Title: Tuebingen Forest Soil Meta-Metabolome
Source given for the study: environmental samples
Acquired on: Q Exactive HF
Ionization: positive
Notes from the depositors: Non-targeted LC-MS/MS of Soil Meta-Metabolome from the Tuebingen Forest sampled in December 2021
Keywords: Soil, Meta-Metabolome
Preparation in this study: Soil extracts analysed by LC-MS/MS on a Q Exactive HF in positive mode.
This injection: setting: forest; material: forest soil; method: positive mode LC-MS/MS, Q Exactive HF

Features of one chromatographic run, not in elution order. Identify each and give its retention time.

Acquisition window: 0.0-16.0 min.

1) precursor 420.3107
STRONG (> 30 %): 74.097. MEDIUM (10–30 %): 57.071 [C4H9+] / 347.221. WEAK (≤ 10 %): 75.100 / 269.189 / 329.211 / 348.225.
2) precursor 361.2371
STRONG (> 30 %): 74.097 / 147.081 [C10H11O+] / 173.096 [C12H13O+] / 187.112 [C13H15O+] / 361.237 [C22H33O4+ (precursor)]. MEDIUM (10–30 %): 145.065 [C10H9O+] / 145.101 [C11H13+] / 188.115 / 191.107 [C12H15O2+] / 213.127 [C15H17O+] / 283.206 [C20H27O+ loss of C2H6O3]. WEAK (≤ 10 %): 69.070 [C5H9+] / 81.070 [C6H9+] / 90.977 / 95.086 [C7H11+] / 107.086 [C8H11+] / 109.101 [C8H13+] / 117.070 [C9H9+] / 123.117 [C9H15+] / 159.117 [C12H15+] / 165.090 [C10H13O2+] / 174.099 / 185.096 [C13H13O+] / 189.127 [C13H17O+] / 205.122 [C13H17O2+] / 241.195 [C18H25+] / 283.170 [C19H23O2+ loss of C3H10O2] / 284.208.
3) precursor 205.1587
STRONG (> 30 %): 123.081 [C8H11O+ loss of C6H10]. MEDIUM (10–30 %): 93.070 [C7H9+] / 95.086 [C7H11+] / 107.086 [C8H11+ loss of C6H10O] / 116.053 / 124.084 / 184.969 / 205.158 [C14H21O+ (precursor)]. WEAK (≤ 10 %): 67.055 [C5H7+] / 79.055 [C6H7+] / 80.949 / 81.070 [C6H9+] / 84.961 / 88.022 / 105.070 [C8H9+] / 109.102 [C8H13+ loss of C6H8O] / 113.964 / 117.070 [C9H9+ loss of C5H12O] / 119.086 [C9H11+ loss of C5H10O] / 121.102 [C9H13+ loss of C5H8O] / 145.101 [C11H13+ loss of C3H8O] / 147.117 [C11H15+ loss of C3H6O] / 149.023 / 149.059 / 174.986.
4) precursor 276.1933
STRONG (> 30 %): 276.193 [C15H27NNaO2+ (precursor)]. MEDIUM (10–30 %): 107.086 [C8H11+]. WEAK (≤ 10 %): 57.070 [C4H9+] / 67.055 [C5H7+] / 69.070 [C5H9+] / 73.029 [C3H5O2+] / 80.948 / 81.070 [C6H9+] / 83.049 [C5H7O+] / 83.086 [C6H11+] / 90.977 / 93.070 [C7H9+] / 95.049 [C6H7O+] / 95.086 [C7H11+] / 109.102 [C8H13+] / 119.086 [C9H11+] / 121.101 [C9H13+] / 133.101 [C10H13+] / 135.117 [C10H15+] / 149.023 / 159.116 / 161.134 / 197.052 / 219.766.
5) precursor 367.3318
STRONG (> 30 %): 74.097 [C4H12N+]. MEDIUM (10–30 %): 57.071 [C4H9+] / 306.279 [C20H36NO+ loss of C2H7NO]. WEAK (≤ 10 %): 75.100 / 191.180 [C14H23+] / 217.195 / 219.205 / 336.167.
6) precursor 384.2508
STRONG (> 30 %): 384.251 [C22H35NNaO3+ (precursor)]. MEDIUM (10–30 %): 74.097 [C4H12N+] / 217.750 / 366.240 [C22H33NNaO2+ loss of H2O]. WEAK (≤ 10 %): 57.071 [C4H9+] / 80.948 / 95.086 [C7H11+] / 139.979 / 275.204 / 285.187 / 303.332 / 354.237 / 367.244.
7) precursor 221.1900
STRONG (> 30 %): 95.086 [C7H11+] / 109.101 [C8H13+] / 121.101 [C9H13+] / 147.117 [C11H15+ loss of C4H10O] / 155.975 / 203.179 [C15H23+ loss of H2O]. MEDIUM (10–30 %): 81.070 [C6H9+] / 90.977 / 93.070 [C7H9+] / 105.070 [C8H9+] / 107.086 [C8H11+] / 119.085 [C9H11+] / 123.117 [C9H15+ loss of C6H10O] / 133.101 [C10H13+ loss of C5H12O] / 161.132 [C12H17+ loss of C3H8O] / 165.126 / 174.985 / 175.147 / 177.956 / 200.972 / 203.144 / 204.182 / 221.192 [C15H25O+ (precursor)]. WEAK (≤ 10 %): 59.050 [C3H7O+] / 67.055 [C5H7+] / 156.982 / 176.981 / 177.127 [C12H17O+ loss of C3H8].
8) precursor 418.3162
STRONG (> 30 %): 74.097 [C4H12N+]. MEDIUM (10–30 %): 57.071 [C4H9+] / 71.086 [C5H11+] / 149.023 [C8H5O3+]. WEAK (≤ 10 %): 75.100 / 85.102 [C6H13+].
9) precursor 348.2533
STRONG (> 30 %): 74.097 [C4H12N+]. MEDIUM (10–30 %): 81.070 [C6H9+] / 107.086 [C8H11+] / 121.101 [C9H13+]. WEAK (≤ 10 %): 57.071 [C4H9+] / 71.050 [C4H7O+] / 95.132 / 109.102 [C8H13+] / 120.862 / 123.117 [C9H15+] / 245.002 / 273.220 / 291.230 / 303.327.
10) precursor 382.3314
STRONG (> 30 %): 74.097 [C4H12N+]. MEDIUM (10–30 %): 57.070 [C4H9+]. WEAK (≤ 10 %): 75.100.
11) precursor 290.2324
STRONG (> 30 %): 58.066 / 142.086 / 160.097 [C7H14NO3+]. MEDIUM (10–30 %): 69.070 [C5H9+] / 70.066 / 81.070 [C6H9+] / 87.044 [C4H7O2+] / 95.086 [C7H11+] / 121.101 [C9H13+] / 149.132 [C11H17+] / 219.158 / 219.183. WEAK (≤ 10 %): 57.070 [C4H9+] / 71.086 [C5H11+] / 73.029 [C3H5O2+] / 74.097 / 83.086 [C6H11+] / 84.081 / 93.070 [C7H9+] / 95.049 [C6H7O+] / 107.086 [C8H11+] / 109.101 [C8H13+] / 123.117 [C9H15+] / 133.101 [C10H13+] / 145.101 [C11H13+] / 147.117 [C11H15+] / 161.098 / 205.159 [C14H21O+ loss of CH11NO3].
12) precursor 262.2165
STRONG (> 30 %): 262.216 [C17H28NO+ (precursor)]. MEDIUM (10–30 %): 81.070 [C6H9+] / 95.086 [C7H11+] / 105.070 [C8H9+] / 109.101 [C8H13+] / 121.101 [C9H13+] / 147.117 [C11H15+] / 161.132 [C12H17+] / 203.179 [C15H23+ loss of C2H5NO]. WEAK (≤ 10 %): 55.055 [C4H7+] / 57.070 [C4H9+] / 65.017 / 69.070 [C5H9+] / 89.908 / 93.070 [C7H9+] / 107.086 [C8H11+] / 119.085 [C9H11+] / 133.101 [C10H13+] / 135.118 [C10H15+] / 137.059 / 151.075 / 204.922.
13) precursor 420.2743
STRONG (> 30 %): 74.097. MEDIUM (10–30 %): 57.070 [C4H9+] / 218.799. WEAK (≤ 10 %): 71.086 [C5H11+] / 75.100 / 80.948 / 96.051 / 149.023 [C8H5O3+].
14) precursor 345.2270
STRONG (> 30 %): 74.097 / 97.102 [C7H13+] / 125.096 [C8H13O+] / 189.112 [C9H17O4+]. MEDIUM (10–30 %): 55.055 [C4H7+] / 67.055 [C5H7+] / 69.070 [C5H9+] / 81.070 [C6H9+] / 83.086 [C6H11+] / 93.070 [C7H9+] / 97.065 [C6H9O+] / 107.086 [C8H11+] / 121.101 [C9H13+] / 139.112 [C9H15O+] / 153.091 [C9H13O2+] / 171.101 [C9H15O3+] / 190.115 / 218.081. WEAK (≤ 10 %): 69.034 [C4H5O+] / 79.055 [C6H7+] / 95.086 [C7H11+] / 109.101 [C8H13+] / 126.100 / 135.080 [C9H11O+] / 143.107 [C8H15O2+] / 157.122 [C9H17O2+] / 203.107 / 269.189.
15) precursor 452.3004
STRONG (> 30 %): 74.097 / 271.205. MEDIUM (10–30 %): 101.060 [C5H9O2+] / 149.096 [C10H13O+] / 195.102 [C11H15O3+] / 272.210 / 317.212 [C20H29O3+]. WEAK (≤ 10 %): 57.071 [C4H9+] / 60.927 / 80.948 / 105.070 [C8H9+] / 123.117 [C9H15+] / 146.015 / 147.117 [C11H15+] / 185.132 / 253.197 / 299.198 / 303.331.
16) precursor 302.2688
STRONG (> 30 %): 73.029 [C3H5O2+] / 256.263 [C16H34NO+ loss of CH2O2] / 302.269 [C17H36NO3+ (precursor)]. MEDIUM (10–30 %): 57.071 [C4H9+] / 70.066 [C4H8N+] / 88.076 [C4H10NO+] / 230.248 [C14H32NO+ loss of C3H4O2]. WEAK (≤ 10 %): 67.055 [C5H7+] / 69.070 [C5H9+] / 71.086 [C5H11+] / 74.097 [C4H12N+] / 81.070 [C6H9+] / 85.101 [C6H13+] / 90.977 / 95.086 [C7H11+] / 102.092 [C5H12NO+] / 107.086 [C8H11+] / 109.102 [C8H13+] / 121.102 [C9H13+] / 123.117 [C9H15+] / 135.116 [C10H15+] / 147.080 / 147.117 [C11H15+] / 149.132 [C11H17+] / 159.117 [C12H15+] / 201.127 / 245.153 / 257.267.
17) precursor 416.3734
STRONG (> 30 %): 57.071 [C4H9+] / 71.086 [C5H11+] / 74.097 [C4H12N+] / 88.076 [C4H10NO+] / 149.024 / 310.311 [C20H40NO+] / 416.374 [C24H50NO4+ (precursor)]. MEDIUM (10–30 %): 69.070 [C5H9+] / 70.066 [C4H8N+] / 85.101 [C6H13+] / 102.092 [C5H12NO+] / 311.313. WEAK (≤ 10 %): 55.055 [C4H7+] / 141.919 / 193.998 / 398.361.
18) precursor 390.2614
STRONG (> 30 %): 74.097 [C4H12N+] / 331.224 [C19H32NaO3+ loss of C2H5NO]. MEDIUM (10–30 %): 332.227. WEAK (≤ 10 %): 57.070 [C4H9+] / 149.023 [C8H5O3+] / 218.227.
19) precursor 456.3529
STRONG (> 30 %): 57.071 [C4H9+] / 71.086 [C5H11+] / 89.060 [C4H9O2+] / 133.086 [C6H13O3+]. WEAK (≤ 10 %): 69.071 [C5H9+] / 73.065 [C4H9O+] / 74.097 / 90.064 / 157.159 [C10H21O+] / 177.112 [C8H17O4+].
20) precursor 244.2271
STRONG (> 30 %): 62.061 [C2H8NO+] / 124.087. MEDIUM (10–30 %): 57.071 [C4H9+] / 81.070 [C6H9+] / 95.086 [C7H11+] / 109.101 [C8H13+] / 119.085 [C9H11+] / 123.044 / 145.101 / 229.158. WEAK (≤ 10 %): 67.055 [C5H7+] / 69.070 [C5H9+] / 73.029 [C3H5O2+] / 82.871 / 90.977 / 93.070 [C7H9+] / 97.101 [C7H13+] / 121.101 [C9H13+] / 123.080 [C8H11O+] / 147.116 / 149.096 / 159.116 / 201.162 / 227.200.
21) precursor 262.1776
STRONG (> 30 %): 262.177 [C14H25NNaO2+ (precursor)]. WEAK (≤ 10 %): 67.055 [C5H7+] / 69.070 [C5H9+] / 80.948 / 81.070 [C6H9+] / 93.071 [C7H9+] / 95.050 [C6H7O+] / 95.086 [C7H11+] / 107.085 [C8H11+] / 109.065 [C7H9O+] / 109.102 [C8H13+] / 119.086 [C9H11+] / 121.101 [C9H13+] / 123.116 [C9H15+] / 131.086 [C10H11+] / 135.080 [C9H11O+] / 135.117 [C10H15+] / 175.147.

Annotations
1 (420.3107): The ion is C25H42NO4+. Eluted at 424 s.
2 (361.2371): Likely formula C22H32O4 ([M+H]+, ion C22H33O4+). Eluted at 448 s.
3 (205.1587): The ion is C14H21O+. Estimated probability 0.99. Eluted at 425 s.
4 (276.1933): The ion is C15H27NNaO2+. Another ion of the same compound would help confirm this. Eluted at 436 s.
5 (367.3318): The ion is C22H43N2O2+. Estimated probability 0.99. Eluted at 477 s.
6 (384.2508): The ion is C22H35NNaO3+. Another ion of the same compound would help confirm this. Estimated probability 0.98. Eluted at 392 s.
7 (221.1900): The ion is C15H25O+. Eluted at 365 s.
Ranked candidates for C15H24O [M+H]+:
b-Caryophyllene oxide, C=C1CCC2OC2(C)CCC2C1CC2(C)C, p=0.17
not listed, p=0.83
8 (418.3162): The ion is C22H44NO6+. Estimated probability 1.00. Eluted at 453 s.
9 (348.2533): The ion is C21H34NO3+. Eluted at 346 s.
10 (382.3314): The ion is C23H44NO3+. Eluted at 395 s.
11 (290.2324): The ion is C15H32NO4+. Estimated probability 0.95. Eluted at 417 s.
12 (262.2165): The ion is C17H28NO+. Eluted at 349 s.
13 (420.2743): The ion is C24H38NO5+. Another ion of the same compound would help confirm this. Eluted at 341 s.
14 (345.2270): Likely formula C18H32O6 ([M+H]+, ion C18H33O6+). Estimated probability 0.96. Eluted at 453 s.
Ranked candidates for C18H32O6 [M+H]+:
O=C(O)CCCCCCCCOC(=O)CCCCCCCC(=O)O (in silico), p=0.10
CCCCCCC(CC(=O)O)OC(=O)CCCCCCCC(=O)O (in silico), p=0.03
not listed, p=0.87
15 (452.3004): The ion is C25H42NO6+. Eluted at 402 s.
16 (302.2688): The ion is C17H36NO3+. Eluted at 435 s.
17 (416.3734): The ion is C24H50NO4+. Eluted at 514 s.
18 (390.2614): The ion is C21H37NNaO4+. Another ion of the same compound would help confirm this. Estimated probability 0.92. Eluted at 454 s.
19 (456.3529): Likely formula C22H46O8 ([M+NH4]+, ion C22H50NO8+). Class: Organooxygen compounds. Estimated probability 0.98. Eluted at 447 s.
Ranked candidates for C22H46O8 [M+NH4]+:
CCCCCCCCOCCOCCOCCOCCOCCOCCOCCO, p=0.47
CCCCC(CC)COCCOCCOCCOCCOCCOCCOCCO, p=0.09
not listed, p=0.44
20 (244.2271): Lipid: NAE 12:0 (C14H29NO2, [M+H]+). Eluted at 479 s.
21 (262.1776): The ion is C14H25NNaO2+. Another ion of the same compound would help confirm this. Estimated probability 0.97. Eluted at 390 s.
